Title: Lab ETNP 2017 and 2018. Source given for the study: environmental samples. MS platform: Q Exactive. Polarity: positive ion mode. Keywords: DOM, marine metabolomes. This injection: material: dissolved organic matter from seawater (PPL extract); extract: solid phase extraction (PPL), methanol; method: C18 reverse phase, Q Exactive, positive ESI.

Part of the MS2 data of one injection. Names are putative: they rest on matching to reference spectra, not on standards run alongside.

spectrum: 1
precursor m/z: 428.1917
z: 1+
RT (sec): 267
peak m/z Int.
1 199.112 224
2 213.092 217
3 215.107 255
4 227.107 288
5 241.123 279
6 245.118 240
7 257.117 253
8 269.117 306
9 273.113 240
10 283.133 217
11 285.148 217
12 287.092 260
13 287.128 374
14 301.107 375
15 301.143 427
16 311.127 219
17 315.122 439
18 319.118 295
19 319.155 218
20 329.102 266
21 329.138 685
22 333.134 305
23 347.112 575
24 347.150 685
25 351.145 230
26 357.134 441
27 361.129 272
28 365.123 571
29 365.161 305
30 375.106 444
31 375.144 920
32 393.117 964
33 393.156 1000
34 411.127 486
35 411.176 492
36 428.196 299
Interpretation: Likely formula C20H26O9 ([M+NH4]+, ion C20H30NO9+). Confidence 0.98.
Peak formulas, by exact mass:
428.196: precursor
393.156: C20H25O8+ loss of H2O + NH3
375.144: C20H23O7+ loss of 2 H2O + NH3
365.161: C19H25O7+ loss of CH5NO2
365.123: C18H21O8+ loss of C2H9NO
361.129: C19H21O7+ loss of CH9NO2
357.134: C20H21O6+ loss of H9NO3
347.150: C19H23O6+ loss of CH7NO3
347.112: C18H19O7+ loss of C2H11NO2
333.134: C18H21O6+ loss of C2H9NO3
329.138: C19H21O5+ loss of CH9NO4
329.102: C18H17O6+ loss of C2H13NO3
319.155: C18H23O5+
319.118: C17H19O6+
315.122: C18H19O5+
311.127: C19H19O4+
301.143: C18H21O4+
301.107: C17H17O5+
287.128: C17H19O4+
285.148: C18H21O3+
283.133: C18H19O3+
269.117: C17H17O3+
245.118: C15H17O3+
227.107: C15H15O2+
215.107: C14H15O2+
213.092: C14H13O2+
199.112: C14H15O+

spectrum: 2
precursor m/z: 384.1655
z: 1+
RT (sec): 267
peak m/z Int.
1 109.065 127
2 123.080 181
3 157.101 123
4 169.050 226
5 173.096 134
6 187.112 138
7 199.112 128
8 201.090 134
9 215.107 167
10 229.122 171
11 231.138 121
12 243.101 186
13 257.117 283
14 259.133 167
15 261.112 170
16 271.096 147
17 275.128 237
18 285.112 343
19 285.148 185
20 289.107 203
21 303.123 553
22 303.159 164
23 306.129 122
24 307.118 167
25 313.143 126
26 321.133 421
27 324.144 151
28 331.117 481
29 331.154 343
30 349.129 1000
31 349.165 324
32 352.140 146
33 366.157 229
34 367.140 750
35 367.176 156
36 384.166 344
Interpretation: The ion is C18H26NO8+. Confidence 1.00.
Peak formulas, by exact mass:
384.166: precursor
367.140: C18H23O8+ loss of NH3
352.140: C17H22NO7+ loss of CH4O
349.129: C18H21O7+ loss of H2O + NH3
331.117: C18H19O6+ loss of 2 H2O + NH3
324.144: C16H22NO6+ loss of C2H4O2
321.133: C17H21O6+ loss of CH5NO2
307.118: C16H19O6+ loss of C2H7NO2
303.123: C17H19O5+ loss of CH7NO3
289.107: C16H17O5+ loss of C2H9NO3
285.112: C17H17O4+ loss of CH9NO4
275.128: C16H19O4+
271.096: C16H15O4+
261.112: C15H17O4+
259.133: C16H19O3+
257.117: C16H17O3+
243.101: C15H15O3+
231.138: C15H19O2+
229.122: C15H17O2+
215.107: C14H15O2+
201.090: C13H13O2+
199.112: C14H15O+
187.112: C13H15O+
173.096: C12H13O+
169.050: C8H9O4+
157.101: C12H13+
123.080: C8H11O+
109.065: C7H9O+

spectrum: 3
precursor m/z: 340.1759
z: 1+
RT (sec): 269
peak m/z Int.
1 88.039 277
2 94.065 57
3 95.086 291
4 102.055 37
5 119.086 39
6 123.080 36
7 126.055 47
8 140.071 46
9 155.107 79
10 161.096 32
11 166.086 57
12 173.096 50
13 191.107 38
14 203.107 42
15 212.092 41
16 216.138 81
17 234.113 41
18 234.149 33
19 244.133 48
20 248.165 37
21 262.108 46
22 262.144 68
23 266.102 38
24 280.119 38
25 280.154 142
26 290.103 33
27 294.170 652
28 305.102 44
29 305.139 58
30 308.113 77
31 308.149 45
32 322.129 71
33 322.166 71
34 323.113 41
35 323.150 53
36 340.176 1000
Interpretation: Likely formula C17H25NO6 ([M+H]+, ion C17H26NO6+). Class: Carboxylic acids and derivatives. Confidence 0.92.
Peak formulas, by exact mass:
340.176: precursor
323.150: C17H23O6+ loss of NH3
322.166: C17H24NO5+ loss of H2O
308.149: C16H22NO5+ loss of CH4O
305.139: C17H21O5+ loss of H2O + NH3
294.170: C16H24NO4+ loss of CH2O2
280.154: C15H22NO4+ loss of C2H4O2
280.119: C14H18NO5+ loss of C3H8O
266.102: C13H16NO5+ loss of C4H10O
262.144: C15H20NO3+ loss of C2H6O3
262.108: C14H16NO4+ loss of C3H10O2
248.165: C15H22NO2+ loss of C2H4O4
244.133: C15H18NO2+ loss of C2H8O4
234.149: C14H20NO2+
234.113: C13H16NO3+
216.138: C14H18NO+
212.092: C10H14NO4+
203.107: C13H15O2+
191.107: C12H15O2+
173.096: C12H13O+
166.086: C9H12NO2+
161.096: C11H13O+
155.107: C9H15O2+
140.071: C7H10NO2+
126.055: C6H8NO2+
123.080: C8H11O+
119.086: C9H11+
102.055: C4H8NO2+
95.086: C7H11+
94.065: C6H8N+
88.039: C3H6NO2+

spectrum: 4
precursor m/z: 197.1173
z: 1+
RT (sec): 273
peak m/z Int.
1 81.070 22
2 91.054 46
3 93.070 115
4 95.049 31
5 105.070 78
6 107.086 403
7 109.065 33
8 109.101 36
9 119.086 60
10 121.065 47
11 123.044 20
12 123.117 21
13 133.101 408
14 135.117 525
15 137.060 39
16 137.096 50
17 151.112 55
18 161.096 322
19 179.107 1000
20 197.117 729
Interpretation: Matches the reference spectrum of Loliolide. Formula C11H16O3, ion [M+H]+, structure CC1(C)CC(O)CC2(C)OC(=O)C=C12. Belongs to Organoheterocyclic compounds / Benzofurans.
Peak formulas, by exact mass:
197.117: precursor
179.107: C11H15O2+ loss of H2O
161.096: C11H13O+ loss of 2 H2O
151.112: C10H15O+ loss of CH2O2
137.096: C9H13O+ loss of C2H4O2
137.060: C8H9O2+ loss of C3H8O
135.117: C10H15+ loss of CH2O3
133.101: C10H13+ loss of CH2O2 + H2O
123.117: C9H15+ loss of C2H2O3
123.044: C7H7O2+ loss of C4H10O
121.065: C8H9O+ loss of C3H8O2
119.086: C9H11+ loss of C2H6O3
109.101: C8H13+ loss of C3H4O3
109.065: C7H9O+ loss of C4H8O2
107.086: C8H11+ loss of C3H6O3
105.070: C8H9+ loss of C3H8O3
95.049: C6H7O+
93.070: C7H9+
91.054: C7H7+
81.070: C6H9+

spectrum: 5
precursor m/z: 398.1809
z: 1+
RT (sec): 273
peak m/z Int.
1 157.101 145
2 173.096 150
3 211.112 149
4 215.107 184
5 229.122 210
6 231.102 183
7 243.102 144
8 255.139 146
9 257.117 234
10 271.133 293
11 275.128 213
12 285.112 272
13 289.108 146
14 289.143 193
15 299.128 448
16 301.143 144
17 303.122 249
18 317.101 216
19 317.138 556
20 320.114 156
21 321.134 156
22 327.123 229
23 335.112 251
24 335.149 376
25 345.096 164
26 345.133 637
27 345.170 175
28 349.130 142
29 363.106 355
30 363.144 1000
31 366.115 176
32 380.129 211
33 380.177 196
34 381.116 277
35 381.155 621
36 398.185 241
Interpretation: Likely formula C19H24O8 ([M+NH4]+, ion C19H28NO8+). Confidence 0.97.
Peak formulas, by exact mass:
398.185: precursor
381.155: C19H25O8+ loss of NH3
363.144: C19H23O7+ loss of H2O + NH3
349.130: C18H21O7+ loss of CH7NO
345.133: C19H21O6+ loss of 2 H2O + NH3
335.149: C18H23O6+ loss of CH5NO2
335.112: C17H19O7+ loss of C2H9NO
327.123: C19H19O5+ loss of H9NO3
321.134: C17H21O6+ loss of C2H7NO2
320.114: C16H18NO6+ loss of C3H10O2
317.138: C18H21O5+ loss of CH7NO3
317.101: C17H17O6+ loss of C2H11NO2
303.122: C17H19O5+ loss of C2H9NO3
301.143: C18H21O4+ loss of CH7NO4
299.128: C18H19O4+ loss of CH9NO4
289.143: C17H21O4+
289.108: C16H17O5+
285.112: C17H17O4+
275.128: C16H19O4+
271.133: C17H19O3+
257.117: C16H17O3+
255.139: C17H19O2+
231.102: C14H15O3+
229.122: C15H17O2+
215.107: C14H15O2+
211.112: C15H15O+
173.096: C12H13O+
157.101: C12H13+

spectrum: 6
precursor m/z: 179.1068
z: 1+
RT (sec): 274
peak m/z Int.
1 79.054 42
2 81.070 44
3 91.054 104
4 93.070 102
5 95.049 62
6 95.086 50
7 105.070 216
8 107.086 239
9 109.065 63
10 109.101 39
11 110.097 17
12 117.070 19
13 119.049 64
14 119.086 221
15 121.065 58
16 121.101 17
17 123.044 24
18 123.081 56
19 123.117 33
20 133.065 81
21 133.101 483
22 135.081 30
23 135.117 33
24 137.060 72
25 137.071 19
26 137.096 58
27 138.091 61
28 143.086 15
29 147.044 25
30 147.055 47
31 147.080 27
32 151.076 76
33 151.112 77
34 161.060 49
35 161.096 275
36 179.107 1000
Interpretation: The ion is C11H15O2+. Confidence 1.00. May be an in-source fragment of 4.
Peak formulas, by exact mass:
179.107: precursor
161.096: C11H13O+ loss of H2O
151.112: C10H15O+ loss of CO
151.076: C9H11O2+ loss of C2H4
147.080: C10H11O+ loss of CH4O
137.096: C9H13O+ loss of C2H2O
137.060: C8H9O2+ loss of C3H6
135.117: C10H15+ loss of CO2
135.081: C9H11O+ loss of C2H4O
133.101: C10H13+ loss of CH2O2
133.065: C9H9O+ loss of C2H6O
123.117: C9H15+ loss of C2O2
123.081: C8H11O+ loss of C3H4O
123.044: C7H7O2+ loss of C4H8
121.065: C8H9O+ loss of C3H6O
119.086: C9H11+ loss of C2H4O2
119.049: C8H7O+ loss of C3H8O
109.101: C8H13+ loss of C3H2O2
109.065: C7H9O+ loss of C4H6O
107.086: C8H11+ loss of C3H4O2
105.070: C8H9+ loss of C3H6O2
95.086: C7H11+ loss of C4H4O2
95.049: C6H7O+ loss of C5H8O
93.070: C7H9+ loss of C4H6O2
91.054: C7H7+ loss of C4H8O2
81.070: C6H9+ loss of C5H6O2
79.054: C6H7+

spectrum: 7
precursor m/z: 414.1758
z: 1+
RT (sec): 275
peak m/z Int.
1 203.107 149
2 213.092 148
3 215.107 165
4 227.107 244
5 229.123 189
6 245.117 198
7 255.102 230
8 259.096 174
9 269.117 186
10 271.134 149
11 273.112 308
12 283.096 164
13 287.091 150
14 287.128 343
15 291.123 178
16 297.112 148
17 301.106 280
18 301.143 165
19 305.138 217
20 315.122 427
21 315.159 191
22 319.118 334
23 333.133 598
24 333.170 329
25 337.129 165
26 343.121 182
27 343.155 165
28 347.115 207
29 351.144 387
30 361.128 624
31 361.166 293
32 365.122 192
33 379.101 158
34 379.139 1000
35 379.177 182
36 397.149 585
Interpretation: Likely formula C19H24O9 ([M+NH4]+, ion C19H28NO9+). Confidence 0.98.
Peak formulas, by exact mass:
397.149: C19H25O9+ loss of NH3
379.139: C19H23O8+ loss of H2O + NH3
365.122: C18H21O8+ loss of CH7NO
361.128: C19H21O7+ loss of 2 H2O + NH3
351.144: C18H23O7+ loss of CH5NO2
337.129: C17H21O7+ loss of C2H7NO2
333.133: C18H21O6+ loss of CH7NO3
319.118: C17H19O6+ loss of C2H9NO3
315.122: C18H19O5+ loss of CH9NO4
305.138: C17H21O5+
301.143: C18H21O4+
301.106: C17H17O5+
297.112: C18H17O4+
291.123: C16H19O5+
287.128: C17H19O4+
287.091: C16H15O5+
283.096: C17H15O4+
273.112: C16H17O4+
271.134: C17H19O3+
269.117: C17H17O3+
255.102: C16H15O3+
245.117: C15H17O3+
229.123: C15H17O2+
227.107: C15H15O2+
215.107: C14H15O2+
213.092: C14H13O2+
203.107: C13H15O2+

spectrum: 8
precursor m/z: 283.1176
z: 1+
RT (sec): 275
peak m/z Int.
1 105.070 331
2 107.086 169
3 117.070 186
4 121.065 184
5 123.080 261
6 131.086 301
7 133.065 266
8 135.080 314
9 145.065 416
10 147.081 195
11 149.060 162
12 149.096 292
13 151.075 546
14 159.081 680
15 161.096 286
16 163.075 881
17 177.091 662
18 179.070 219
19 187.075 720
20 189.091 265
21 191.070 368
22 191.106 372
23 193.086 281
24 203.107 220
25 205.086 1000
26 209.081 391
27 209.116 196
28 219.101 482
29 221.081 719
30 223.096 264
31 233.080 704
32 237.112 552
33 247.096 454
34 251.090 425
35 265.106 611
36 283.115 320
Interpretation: The ion is C14H19O6+. Confidence 1.00.
Peak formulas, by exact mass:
283.115: precursor
247.096: C14H15O4+ loss of 2 H2O
237.112: C13H17O4+ loss of CH2O2
233.080: C13H13O4+ loss of CH6O2
223.096: C12H15O4+ loss of C2H4O2
221.081: C12H13O4+ loss of C2H6O2
219.101: C13H15O3+ loss of CH2O2 + H2O
209.081: C11H13O4+ loss of C3H6O2
205.086: C12H13O3+ loss of C2H6O3
203.107: C13H15O2+ loss of CH4O4
193.086: C11H13O3+ loss of C3H6O3
191.106: C12H15O2+ loss of C2H4O4
191.070: C11H11O3+ loss of C3H8O3
189.091: C12H13O2+ loss of C2H6O4
187.075: C12H11O2+ loss of C2H8O4
179.070: C10H11O3+
177.091: C11H13O2+
163.075: C10H11O2+
161.096: C11H13O+
159.081: C11H11O+
151.075: C9H11O2+
149.096: C10H13O+
149.060: C9H9O2+
147.081: C10H11O+
145.065: C10H9O+
135.080: C9H11O+
133.065: C9H9O+
131.086: C10H11+
123.080: C8H11O+
121.065: C8H9O+
117.070: C9H9+
107.086: C8H11+
105.070: C8H9+

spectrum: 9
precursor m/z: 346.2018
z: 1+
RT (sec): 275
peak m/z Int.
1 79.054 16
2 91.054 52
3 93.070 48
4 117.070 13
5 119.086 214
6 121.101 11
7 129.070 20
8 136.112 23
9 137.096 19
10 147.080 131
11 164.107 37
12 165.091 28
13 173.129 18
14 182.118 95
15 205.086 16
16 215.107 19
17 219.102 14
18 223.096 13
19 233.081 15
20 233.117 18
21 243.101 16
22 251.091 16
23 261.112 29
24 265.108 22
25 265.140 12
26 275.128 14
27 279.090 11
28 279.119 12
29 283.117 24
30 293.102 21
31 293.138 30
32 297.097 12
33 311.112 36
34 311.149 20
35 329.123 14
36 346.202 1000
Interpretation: Best ion formula, uncertain: C20H28NO4+. Confidence 0.72.
Peak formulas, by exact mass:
346.202: precursor
275.128: C16H19O4+ loss of C4H9N
261.112: C15H17O4+ loss of C5H11N
243.101: C15H15O3+
233.117: C14H17O3+
233.081: C13H13O4+
223.096: C12H15O4+
219.102: C13H15O3+
215.107: C14H15O2+
205.086: C12H13O3+
182.118: C10H16NO2+
165.091: C10H13O2+
164.107: C10H14NO+
147.080: C10H11O+
137.096: C9H13O+
136.112: C9H14N+
129.070: C10H9+
121.101: C9H13+
119.086: C9H11+
117.070: C9H9+
93.070: C7H9+
91.054: C7H7+
79.054: C6H7+

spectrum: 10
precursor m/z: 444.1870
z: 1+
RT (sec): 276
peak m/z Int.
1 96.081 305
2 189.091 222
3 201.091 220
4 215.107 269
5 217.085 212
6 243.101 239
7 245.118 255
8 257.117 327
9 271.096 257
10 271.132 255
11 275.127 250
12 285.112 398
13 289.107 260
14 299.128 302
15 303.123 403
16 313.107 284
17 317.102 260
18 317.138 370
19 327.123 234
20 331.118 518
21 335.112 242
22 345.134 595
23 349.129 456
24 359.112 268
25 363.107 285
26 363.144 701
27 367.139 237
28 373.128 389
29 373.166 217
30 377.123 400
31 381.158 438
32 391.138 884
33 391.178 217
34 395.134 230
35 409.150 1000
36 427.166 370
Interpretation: The ion is C20H30NO10+. Confidence 1.00.
Peak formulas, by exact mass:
409.150: C20H25O9+ loss of H2O + NH3
395.134: C19H23O9+ loss of CH7NO
391.138: C20H23O8+ loss of 2 H2O + NH3
377.123: C19H21O8+ loss of CH9NO2
373.128: C20H21O7+ loss of H9NO3
367.139: C18H23O8+ loss of C2H7NO2
363.144: C19H23O7+ loss of CH7NO3
363.107: C18H19O8+ loss of C2H11NO2
359.112: C19H19O7+ loss of CH11NO3
349.129: C18H21O7+ loss of C2H9NO3
345.134: C19H21O6+ loss of CH9NO4
335.112: C17H19O7+
331.118: C18H19O6+
327.123: C19H19O5+
317.138: C18H21O5+
317.102: C17H17O6+
313.107: C18H17O5+
303.123: C17H19O5+
299.128: C18H19O4+
285.112: C17H17O4+
275.127: C16H19O4+
245.118: C15H17O3+
243.101: C15H15O3+
217.085: C13H13O3+
215.107: C14H15O2+
201.091: C13H13O2+
189.091: C12H13O2+

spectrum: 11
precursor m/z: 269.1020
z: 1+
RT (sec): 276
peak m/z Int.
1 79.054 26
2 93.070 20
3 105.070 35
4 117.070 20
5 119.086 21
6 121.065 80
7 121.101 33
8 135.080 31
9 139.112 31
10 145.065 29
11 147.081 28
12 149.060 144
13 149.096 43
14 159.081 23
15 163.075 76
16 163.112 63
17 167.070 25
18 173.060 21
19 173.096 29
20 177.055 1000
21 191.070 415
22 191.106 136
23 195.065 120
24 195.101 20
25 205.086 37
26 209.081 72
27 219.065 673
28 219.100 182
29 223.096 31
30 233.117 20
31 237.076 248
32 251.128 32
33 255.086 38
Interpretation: The ion is C13H17O6+. Confidence 0.99.
Peak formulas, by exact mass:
237.076: C12H13O5+ loss of CH4O
219.065: C12H11O4+ loss of CH6O2
209.081: C11H13O4+ loss of C2H4O2
195.065: C10H11O4+ loss of C3H6O2
191.106: C12H15O2+ loss of CH2O4
191.070: C11H11O3+ loss of C2H6O3
177.055: C10H9O3+ loss of C3H8O3
163.112: C11H15O+
163.075: C10H11O2+
149.096: C10H13O+
149.060: C9H9O2+
121.065: C8H9O+

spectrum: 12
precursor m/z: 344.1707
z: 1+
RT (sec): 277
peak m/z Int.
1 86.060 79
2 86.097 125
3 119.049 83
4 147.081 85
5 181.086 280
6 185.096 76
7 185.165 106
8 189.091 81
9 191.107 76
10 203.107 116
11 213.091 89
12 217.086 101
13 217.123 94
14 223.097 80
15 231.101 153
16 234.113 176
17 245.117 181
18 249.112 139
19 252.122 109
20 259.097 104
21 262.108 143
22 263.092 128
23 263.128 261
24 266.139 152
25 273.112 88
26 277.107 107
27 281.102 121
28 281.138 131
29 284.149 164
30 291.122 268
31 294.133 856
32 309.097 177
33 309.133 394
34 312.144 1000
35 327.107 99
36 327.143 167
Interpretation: The ion is C16H26NO7+. Confidence 1.00.
Peak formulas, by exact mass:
327.143: C16H23O7+ loss of NH3
312.144: C15H22NO6+ loss of CH4O
309.133: C16H21O6+ loss of H2O + NH3
294.133: C15H20NO5+ loss of CH6O2
291.122: C16H19O5+ loss of 2 H2O + NH3
284.149: C14H22NO5+ loss of C2H4O2
281.138: C15H21O5+ loss of CH5NO2
281.102: C14H17O6+ loss of C2H9NO
277.107: C15H17O5+ loss of CH9NO2
273.112: C16H17O4+ loss of H9NO3
266.139: C14H20NO4+ loss of C2H6O3
263.128: C15H19O4+ loss of CH7NO3
263.092: C14H15O5+ loss of C2H11NO2
262.108: C14H16NO4+ loss of C2H10O3
259.097: C15H15O4+ loss of CH11NO3
252.122: C13H18NO4+ loss of C3H8O3
249.112: C14H17O4+ loss of C2H9NO3
245.117: C15H17O3+ loss of CH9NO4
234.113: C13H16NO3+
231.101: C14H15O3+
223.097: C12H15O4+
217.123: C14H17O2+
217.086: C13H13O3+
213.091: C14H13O2+
203.107: C13H15O2+
191.107: C12H15O2+
189.091: C12H13O2+
185.096: C13H13O+
181.086: C10H13O3+
147.081: C10H11O+
119.049: C8H7O+

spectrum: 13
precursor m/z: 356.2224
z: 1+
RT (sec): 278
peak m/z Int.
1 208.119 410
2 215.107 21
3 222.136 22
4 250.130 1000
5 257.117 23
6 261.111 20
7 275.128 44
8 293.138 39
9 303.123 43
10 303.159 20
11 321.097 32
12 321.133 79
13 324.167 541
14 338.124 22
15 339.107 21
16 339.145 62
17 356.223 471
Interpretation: Unassigned.

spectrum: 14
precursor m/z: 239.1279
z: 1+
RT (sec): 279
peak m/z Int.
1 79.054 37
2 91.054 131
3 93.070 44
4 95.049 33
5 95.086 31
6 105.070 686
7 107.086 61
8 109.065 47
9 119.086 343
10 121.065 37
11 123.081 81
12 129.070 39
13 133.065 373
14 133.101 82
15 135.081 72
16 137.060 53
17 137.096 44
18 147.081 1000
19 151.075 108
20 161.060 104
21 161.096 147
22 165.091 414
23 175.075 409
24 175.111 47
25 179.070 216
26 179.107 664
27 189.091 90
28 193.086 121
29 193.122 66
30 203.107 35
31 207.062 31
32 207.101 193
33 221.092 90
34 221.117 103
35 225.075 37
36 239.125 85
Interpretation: The ion is C13H19O4+. Confidence 1.00.
Peak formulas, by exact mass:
221.117: C13H17O3+ loss of H2O
207.101: C12H15O3+ loss of CH4O
193.122: C12H17O2+ loss of CH2O2
193.086: C11H13O3+ loss of C2H6O
189.091: C12H13O2+ loss of CH6O2
179.107: C11H15O2+ loss of C2H4O2
179.070: C10H11O3+ loss of C3H8O
175.075: C11H11O2+ loss of C2H8O2
165.091: C10H13O2+ loss of C3H6O2
161.096: C11H13O+ loss of C2H6O3
161.060: C10H9O2+ loss of C3H10O2
151.075: C9H11O2+ loss of C4H8O2
147.081: C10H11O+ loss of C3H8O3
137.096: C9H13O+
137.060: C8H9O2+
135.081: C9H11O+
133.101: C10H13+
133.065: C9H9O+
123.081: C8H11O+
119.086: C9H11+
109.065: C7H9O+
107.086: C8H11+
105.070: C8H9+
93.070: C7H9+
91.054: C7H7+

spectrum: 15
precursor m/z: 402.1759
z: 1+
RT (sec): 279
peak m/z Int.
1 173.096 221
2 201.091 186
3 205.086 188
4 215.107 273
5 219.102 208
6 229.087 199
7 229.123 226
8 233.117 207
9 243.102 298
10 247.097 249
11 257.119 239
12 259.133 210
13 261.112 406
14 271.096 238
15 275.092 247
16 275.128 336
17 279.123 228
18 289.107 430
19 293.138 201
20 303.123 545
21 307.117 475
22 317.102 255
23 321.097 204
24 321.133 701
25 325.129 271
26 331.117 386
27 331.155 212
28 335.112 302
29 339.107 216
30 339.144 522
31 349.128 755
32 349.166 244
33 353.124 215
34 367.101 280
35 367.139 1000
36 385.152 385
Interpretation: Likely formula C18H24O9 ([M+NH4]+, ion C18H28NO9+). Confidence 0.97.
Peak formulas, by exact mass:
367.139: C18H23O8+ loss of H2O + NH3
353.124: C17H21O8+ loss of CH7NO
349.128: C18H21O7+ loss of 2 H2O + NH3
339.144: C17H23O7+ loss of CH5NO2
339.107: C16H19O8+ loss of C2H9NO
335.112: C17H19O7+ loss of CH9NO2
331.117: C18H19O6+ loss of H9NO3
325.129: C16H21O7+ loss of C2H7NO2
321.133: C17H21O6+ loss of CH7NO3
321.097: C16H17O7+ loss of C2H11NO2
317.102: C17H17O6+ loss of CH11NO3
307.117: C16H19O6+ loss of C2H9NO3
303.123: C17H19O5+ loss of CH9NO4
293.138: C16H21O5+
289.107: C16H17O5+
279.123: C15H19O5+
275.128: C16H19O4+
275.092: C15H15O5+
271.096: C16H15O4+
261.112: C15H17O4+
259.133: C16H19O3+
243.102: C15H15O3+
233.117: C14H17O3+
229.123: C15H17O2+
219.102: C13H15O3+
215.107: C14H15O2+
205.086: C12H13O3+
201.091: C13H13O2+
173.096: C12H13O+

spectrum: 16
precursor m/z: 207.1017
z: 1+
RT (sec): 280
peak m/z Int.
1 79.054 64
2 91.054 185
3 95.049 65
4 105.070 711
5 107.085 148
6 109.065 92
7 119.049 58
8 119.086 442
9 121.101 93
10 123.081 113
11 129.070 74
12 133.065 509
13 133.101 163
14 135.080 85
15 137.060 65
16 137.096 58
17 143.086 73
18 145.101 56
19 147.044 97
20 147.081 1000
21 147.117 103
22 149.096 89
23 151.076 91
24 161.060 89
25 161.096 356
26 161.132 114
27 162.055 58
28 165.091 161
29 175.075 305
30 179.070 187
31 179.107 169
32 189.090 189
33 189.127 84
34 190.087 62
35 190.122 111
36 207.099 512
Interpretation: Unknown.

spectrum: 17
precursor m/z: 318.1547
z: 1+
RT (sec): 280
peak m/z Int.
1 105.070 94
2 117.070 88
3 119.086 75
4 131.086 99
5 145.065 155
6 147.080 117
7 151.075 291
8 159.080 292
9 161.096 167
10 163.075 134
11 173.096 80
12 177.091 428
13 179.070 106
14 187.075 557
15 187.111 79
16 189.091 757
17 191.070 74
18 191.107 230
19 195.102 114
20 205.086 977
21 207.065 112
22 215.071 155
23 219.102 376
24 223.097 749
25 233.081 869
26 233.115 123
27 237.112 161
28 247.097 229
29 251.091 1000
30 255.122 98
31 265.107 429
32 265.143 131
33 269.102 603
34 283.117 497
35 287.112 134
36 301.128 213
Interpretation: Likely formula C14H20O7 ([M+NH4]+, ion C14H24NO7+). Confidence 0.99.
Peak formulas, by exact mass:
301.128: C14H21O7+ loss of NH3
287.112: C13H19O7+ loss of CH5N
283.117: C14H19O6+ loss of H2O + NH3
269.102: C13H17O6+ loss of CH7NO
265.107: C14H17O5+ loss of 2 H2O + NH3
255.122: C13H19O5+ loss of CH5NO2
251.091: C13H15O5+ loss of CH9NO2
247.097: C14H15O4+ loss of H9NO3
237.112: C13H17O4+ loss of CH7NO3
233.081: C13H13O4+ loss of CH11NO3
223.097: C12H15O4+ loss of C2H9NO3
219.102: C13H15O3+ loss of CH9NO4
215.071: C13H11O3+
207.065: C11H11O4+
205.086: C12H13O3+
195.102: C11H15O3+
191.107: C12H15O2+
191.070: C11H11O3+
189.091: C12H13O2+
187.111: C13H15O+
187.075: C12H11O2+
177.091: C11H13O2+
173.096: C12H13O+
163.075: C10H11O2+
161.096: C11H13O+
159.080: C11H11O+
151.075: C9H11O2+
147.080: C10H11O+
145.065: C10H9O+
131.086: C10H11+
119.086: C9H11+
117.070: C9H9+
105.070: C8H9+

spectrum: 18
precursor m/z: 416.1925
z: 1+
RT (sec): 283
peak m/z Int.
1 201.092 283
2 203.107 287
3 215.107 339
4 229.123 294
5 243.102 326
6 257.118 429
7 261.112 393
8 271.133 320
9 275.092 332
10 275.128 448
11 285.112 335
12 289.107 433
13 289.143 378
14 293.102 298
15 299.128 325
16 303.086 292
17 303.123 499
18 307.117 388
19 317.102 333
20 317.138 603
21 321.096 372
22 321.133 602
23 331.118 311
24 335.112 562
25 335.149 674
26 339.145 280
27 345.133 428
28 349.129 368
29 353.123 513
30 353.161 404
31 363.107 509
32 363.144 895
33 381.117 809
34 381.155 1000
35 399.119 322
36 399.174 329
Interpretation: Likely formula C19H26O9 ([M+NH4]+, ion C19H30NO9+). Confidence 0.94.
Peak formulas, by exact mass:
381.155: C19H25O8+ loss of H2O + NH3
363.144: C19H23O7+ loss of 2 H2O + NH3
353.161: C18H25O7+ loss of CH5NO2
353.123: C17H21O8+ loss of C2H9NO
349.129: C18H21O7+ loss of CH9NO2
345.133: C19H21O6+ loss of H9NO3
339.145: C17H23O7+ loss of C2H7NO2
335.149: C18H23O6+ loss of CH7NO3
335.112: C17H19O7+ loss of C2H11NO2
331.118: C18H19O6+ loss of CH11NO3
321.133: C17H21O6+ loss of C2H9NO3
321.096: C16H17O7+ loss of C3H13NO2
317.138: C18H21O5+ loss of CH9NO4
317.102: C17H17O6+ loss of C2H13NO3
307.117: C16H19O6+
303.123: C17H19O5+
303.086: C16H15O6+
299.128: C18H19O4+
289.143: C17H21O4+
289.107: C16H17O5+
285.112: C17H17O4+
275.128: C16H19O4+
271.133: C17H19O3+
257.118: C16H17O3+
215.107: C14H15O2+
203.107: C13H15O2+
201.092: C13H13O2+
